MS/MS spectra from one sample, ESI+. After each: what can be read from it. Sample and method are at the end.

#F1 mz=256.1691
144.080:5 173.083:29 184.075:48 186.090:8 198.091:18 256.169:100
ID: Precursor ion composition C17H22NO+; no structure assigned. Retention 9.2 min.
Peak formulas, by exact mass: m/z 256.169 precursor | m/z 198.091 C13H12NO+ (loss of C4H10) | m/z 186.090 C12H12NO+ (loss of C5H10) | m/z 184.075 C12H10NO+ (loss of C5H12) | m/z 173.083 C11H11NO+• | m/z 144.080 C10H10N+

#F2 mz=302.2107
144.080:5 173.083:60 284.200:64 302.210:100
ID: Ion C19H28NO2+, likely [M+H]+ of C19H27NO2; structure open. Likely class: Quinolines and derivatives. Retention 9.2 min.
Peak formulas, by exact mass: m/z 302.210 precursor | m/z 284.200 C19H26NO+ (loss of H2O) | m/z 173.083 C11H11NO+• | m/z 144.080 C10H10N+

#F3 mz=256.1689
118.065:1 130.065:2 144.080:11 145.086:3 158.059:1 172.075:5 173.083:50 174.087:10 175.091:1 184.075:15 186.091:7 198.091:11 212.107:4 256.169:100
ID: Putatively 2-(2-Heptenyl)-3-methyl-4-quinolinol (C17H21NO, [M+H]+): C(C=CCCCC)c1[nH]c2ccccc2c(=O)c1C Regioisomers cannot be ruled out by MS2. Retention 9.3 min.
Peak formulas, by exact mass: m/z 256.169 precursor | m/z 212.107 C14H14NO+ (loss of C3H8) | m/z 198.091 C13H12NO+ from *C=CCc1[nH]c2ccccc2c(=O)c1C | m/z 186.091 C12H12NO+ (loss of C5H10) | m/z 184.075 C12H10NO+ (loss of C5H12) | m/z 173.083 C11H11NO+• | m/z 172.075 C11H10NO+ from *Cc1[nH]c2ccccc2c(=O)c1C | m/z 158.059 C10H8NO+ from *c1[nH]c2ccccc2c(=O)c1C | m/z 144.080 C10H10N+ | m/z 130.065 C9H8N+ | m/z 118.065 C8H8N+

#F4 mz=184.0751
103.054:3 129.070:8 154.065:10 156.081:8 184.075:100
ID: Ion C12H10NO+, likely [M+H]+ of C12H9NO; structure open. Retention 9.3 min.
Peak formulas, by exact mass: m/z 184.075 precursor | m/z 156.081 C11H10N+ (loss of CO) | m/z 154.065 C11H8N+ (loss of CH2O) | m/z 129.070 C10H9+ (loss of C2HNO) | m/z 103.054 C8H7+ (loss of C4H3NO)

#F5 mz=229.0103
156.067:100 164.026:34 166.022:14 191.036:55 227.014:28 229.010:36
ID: No confident match or formula. Retention 9.4 min.

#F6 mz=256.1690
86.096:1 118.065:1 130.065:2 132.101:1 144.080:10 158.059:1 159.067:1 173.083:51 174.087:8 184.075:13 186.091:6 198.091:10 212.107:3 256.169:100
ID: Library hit: 2-(2-Heptenyl)-3-methyl-4-quinolinol; C17H21NO; [M+H]+; c1cccc2[nH]c(CC=CCCCC)c(C)c(=O)c12. A positional isomer or stereoisomer could give the same spectrum. Class: Organoheterocyclic compounds / Quinolines and derivatives. Retention 9.5 min.
Peak formulas, by exact mass: m/z 256.169 precursor | m/z 212.107 C14H14NO+ (loss of C3H8) | m/z 198.091 C13H12NO+ from *C=CCc1[nH]c2ccccc2c(=O)c1C | m/z 186.091 C12H12NO+ (loss of C5H10) | m/z 184.075 C12H10NO+ (loss of C5H12) | m/z 173.083 C11H11NO+• | m/z 158.059 C10H8NO+ from *c1[nH]c2ccccc2c(=O)c1C | m/z 144.080 C10H10N+ | m/z 130.065 C9H8N+ | m/z 118.065 C8H8N+

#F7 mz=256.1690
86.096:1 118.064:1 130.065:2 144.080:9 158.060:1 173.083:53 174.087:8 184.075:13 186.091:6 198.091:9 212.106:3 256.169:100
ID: Neutral formula C17H21NO ([M+H]+); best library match 2-(2-Heptenyl)-3-methyl-4-quinolinol, SMILES CCCCC=CCc1[nH]c2ccccc2c(=O)c1C. Regioisomers cannot be ruled out by MS2. Belongs to Organoheterocyclic compounds > Quinolines and derivatives. Retention 9.5 min.
Peak formulas, by exact mass: m/z 256.169 precursor | m/z 212.106 C14H14NO+ (loss of C3H8) | m/z 198.091 C13H12NO+ from *C=CCc1[nH]c2ccccc2c(=O)c1C | m/z 186.091 C12H12NO+ (loss of C5H10) | m/z 184.075 C12H10NO+ (loss of C5H12) | m/z 173.083 C11H11NO+• | m/z 158.060 C10H8NO+ from *c1[nH]c2ccccc2c(=O)c1C | m/z 144.080 C10H10N+ | m/z 130.065 C9H8N+ | m/z 118.064 C8H8N+

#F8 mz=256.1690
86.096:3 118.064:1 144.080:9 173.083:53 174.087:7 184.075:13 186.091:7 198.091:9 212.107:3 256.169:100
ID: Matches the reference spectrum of 2-(2-Heptenyl)-3-methyl-4-quinolinol. Formula C17H21NO, ion [M+H]+, structure CCCCC=CCc1[nH]c2ccccc2c(=O)c1C. No standard was run, so an isomer is possible. Retention 9.6 min.
Peak formulas, by exact mass: m/z 256.169 precursor | m/z 212.107 C14H14NO+ (loss of C3H8) | m/z 198.091 C13H12NO+ from *C=CCc1[nH]c2ccccc2c(=O)c1C | m/z 186.091 C12H12NO+ (loss of C5H10) | m/z 184.075 C12H10NO+ (loss of C5H12) | m/z 173.083 C11H11NO+• | m/z 144.080 C10H10N+ | m/z 118.064 C8H8N+

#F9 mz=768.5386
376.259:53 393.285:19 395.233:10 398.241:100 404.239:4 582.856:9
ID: No confident match or formula. Retention 9.6 min.

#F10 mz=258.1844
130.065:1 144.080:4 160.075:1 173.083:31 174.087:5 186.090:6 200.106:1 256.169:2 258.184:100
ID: C17H23NO, seen as [M+H]+. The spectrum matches HMHQ, CCCCCCCc1nc2ccccc2c(O)c1C (MSI level 2). Retention 9.8 min.
Peak formulas, by exact mass: m/z 258.184 precursor | m/z 200.106 C13H14NO+ from *CCCc1nc2ccccc2c(O)c1C | m/z 186.090 C12H12NO+ from *CCc1nc2ccccc2c(O)c1C | m/z 173.083 C11H11NO+• | m/z 160.075 C10H10NO+ from *c1nc2ccccc2c(O)c1C | m/z 144.080 C10H10N+ | m/z 130.065 C9H8N+

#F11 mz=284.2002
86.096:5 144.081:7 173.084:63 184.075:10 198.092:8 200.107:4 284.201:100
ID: Ion C19H26NO+, likely [M+H]+ of C19H25NO; structure open. Likely class: Quinolines and derivatives. Retention 11.3 min.
Ranked candidates for C19H25NO [M+H]+: 3-methyl-2-[(E)-non-2-enyl]-1H-quinolin-4-one, CCCCCCC=CCc1[nH]c2ccccc2c(=O)c1C: 0.49 | 2-methyl-3-[(E)-non-1-enyl]-1H-quinolin-4-one, CCCCCCCC=Cc1c(C)[nH]c2ccccc2c1=O: 0.06 | 3-methyl-2-[(E)-7-methyloct-5-enyl]-1H-quinolin-4-one, Cc1c(CCCCC=CC(C)C)[nH]c2ccccc2c1=O: 0.04 | none of these: 0.41
Peak formulas, by exact mass: m/z 284.201 precursor | m/z 200.107 C13H14NO+ (loss of C6H12) | m/z 184.075 C12H10NO+ | m/z 173.084 C11H11NO+• | m/z 144.081 C10H10N+ | m/z 86.096 C5H12N+

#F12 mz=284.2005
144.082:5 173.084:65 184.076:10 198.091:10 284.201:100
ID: Ion C19H26NO+, likely [M+H]+ of C19H25NO; structure open. Retention 11.3 min.
Ranked candidates for C19H25NO [M+H]+: 3-methyl-2-[(E)-non-2-enyl]-1H-quinolin-4-one, CCCCCCC=CCc1[nH]c2ccccc2c(=O)c1C: 0.48 | none of these: 0.52
Peak formulas, by exact mass: m/z 284.201 precursor | m/z 198.091 C13H12NO+ (loss of C6H14) | m/z 184.076 C12H10NO+ | m/z 173.084 C11H11NO+•

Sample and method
Sample origin: Burkholderia ambifaria
Mass spectrometer: impact II
Preparation in this study: Culture extracts by ethyl acetate or SPE, LC-MS/MS on a Bruker impact II QTOF, centroided mzXML, feature-based molecular networking with MZmine 2.
Treatment: untreated control
Strain: HI4274
Extract: solid-phase extraction
Medium: LB
Time: 24 h
Data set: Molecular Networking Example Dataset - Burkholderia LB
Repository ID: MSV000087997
